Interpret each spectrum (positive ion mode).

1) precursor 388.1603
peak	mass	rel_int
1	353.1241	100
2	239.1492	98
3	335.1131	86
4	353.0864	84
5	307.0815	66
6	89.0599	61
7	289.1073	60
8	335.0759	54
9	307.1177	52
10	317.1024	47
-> C17H26NO9+; most likely C17H22O9 as [M+NH4]+. No structure assigned. It comes off at 143 s.
Peak assignments: 89.0599 C4H9O2+ | 289.1073 C16H17O5+ (CH9NO4 lost) | 307.0815 C15H15O7+ (C2H11NO2 lost) | 307.1177 C16H19O6+ (CH7NO3 lost) | 317.1024 C17H17O6+ (H9NO3 lost) | 335.1131 C17H19O7+ (2 H2O + NH3 lost) | 353.1241 C17H21O8+ (H2O + NH3 lost)

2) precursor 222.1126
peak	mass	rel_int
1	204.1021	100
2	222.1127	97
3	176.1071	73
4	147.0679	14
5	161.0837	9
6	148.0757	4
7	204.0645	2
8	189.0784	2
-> C12H16NO3+; most likely C12H15NO3 as [M+H]+. No structure assigned. It comes off at 144 s.
Peak assignments: 147.0679 C9H9NO+• | 148.0757 C9H10NO+ (C3H6O2 lost) | 176.1071 C11H14NO+ (CH2O2 lost) | 204.1021 C12H14NO2+ (H2O lost) | 222.1127 precursor

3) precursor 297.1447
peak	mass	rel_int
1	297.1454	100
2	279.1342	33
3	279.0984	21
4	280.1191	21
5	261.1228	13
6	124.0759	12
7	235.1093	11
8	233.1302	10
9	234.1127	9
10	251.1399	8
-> The ion is C14H21N2O5+. It comes off at 140 s.
Peak assignments: 124.0759 C7H10NO+ (C7H11NO4 lost) | 234.1127 C13H16NO3+ (CH5NO2 lost) | 251.1399 C13H19N2O3+ (CH2O2 lost) | 261.1228 C14H17N2O3+ (2 H2O lost) | 279.1342 C14H19N2O4+ (H2O lost) | 280.1191 C14H18NO5+ (NH3 lost) | 297.1454 precursor

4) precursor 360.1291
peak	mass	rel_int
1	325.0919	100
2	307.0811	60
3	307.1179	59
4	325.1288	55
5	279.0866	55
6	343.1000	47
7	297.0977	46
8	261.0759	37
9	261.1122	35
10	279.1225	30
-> C15H22NO9+; most likely C15H18O9 as [M+NH4]+. No structure assigned. It comes off at 144 s.
Peak assignments: 261.0759 C14H13O5+ (CH9NO4 lost) | 279.0866 C14H15O6+ (CH7NO3 lost) | 297.0977 C14H17O7+ (CH5NO2 lost) | 307.0811 C15H15O7+ (2 H2O + NH3 lost) | 325.0919 C15H17O8+ (H2O + NH3 lost)

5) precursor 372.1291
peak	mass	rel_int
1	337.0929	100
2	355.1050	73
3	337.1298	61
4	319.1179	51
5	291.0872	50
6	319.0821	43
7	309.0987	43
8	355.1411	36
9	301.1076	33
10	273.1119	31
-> The ion is C16H22NO9+. It comes off at 140 s.
Peak assignments: 291.0872 C15H15O6+ (CH7NO3 lost) | 319.0821 C16H15O7+ (2 H2O + NH3 lost) | 337.0929 C16H17O8+ (H2O + NH3 lost)

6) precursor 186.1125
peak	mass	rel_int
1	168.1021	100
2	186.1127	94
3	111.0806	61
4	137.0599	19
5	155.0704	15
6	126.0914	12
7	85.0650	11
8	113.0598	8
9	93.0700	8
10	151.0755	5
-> The ion is C9H16NO3+. It comes off at 140 s.
Peak assignments: 85.0650 C5H9O+ (C4H7NO2 lost) | 93.0700 C7H9+ (C2H7NO3 lost) | 111.0806 C7H11O+ (C2H5NO2 lost) | 113.0598 C6H9O2+ (C3H7NO lost) | 126.0914 C7H12NO+ (C2H4O2 lost) | 137.0599 C8H9O2+ (CH7NO lost) | 151.0755 C9H11O2+ (H2O + NH3 lost) | 155.0704 C8H11O3+ (CH5N lost) | 168.1021 C9H14NO2+ (H2O lost) | 186.1127 precursor

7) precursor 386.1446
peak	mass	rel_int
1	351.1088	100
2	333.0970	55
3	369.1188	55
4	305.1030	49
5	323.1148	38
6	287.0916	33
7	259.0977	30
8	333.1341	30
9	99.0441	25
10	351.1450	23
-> The ion is C17H24NO9+. It comes off at 146 s.
Peak assignments: 99.0441 C5H7O2+ | 259.0977 C15H15O4+ (C2H9NO5 lost) | 287.0916 C16H15O5+ (CH9NO4 lost) | 305.1030 C16H17O6+ (CH7NO3 lost) | 333.0970 C17H17O7+ (2 H2O + NH3 lost) | 351.1088 C17H19O8+ (H2O + NH3 lost) | 369.1188 C17H21O9+ (NH3 lost)

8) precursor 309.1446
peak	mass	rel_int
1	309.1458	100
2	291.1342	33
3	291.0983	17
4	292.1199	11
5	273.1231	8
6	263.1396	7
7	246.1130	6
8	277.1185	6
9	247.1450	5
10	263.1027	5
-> The ion is C15H21N2O5+. It comes off at 145 s.
Peak assignments: 246.1130 C14H16NO3+ (CH5NO2 lost) | 247.1450 C14H19N2O2+ (CH2O3 lost) | 263.1027 C13H15N2O4+ (C2H6O lost) | 263.1396 C14H19N2O3+ (CH2O2 lost) | 273.1231 C15H17N2O3+ (2 H2O lost) | 277.1185 C14H17N2O4+ (CH4O lost) | 291.1342 C15H19N2O4+ (H2O lost) | 309.1458 precursor

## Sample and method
Source given for the study: Ocean Environmental Samples
Mass spectrometer: Q Exactive
Method: Q Exactive
Study: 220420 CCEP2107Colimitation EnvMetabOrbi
Tags: Ocean
Repository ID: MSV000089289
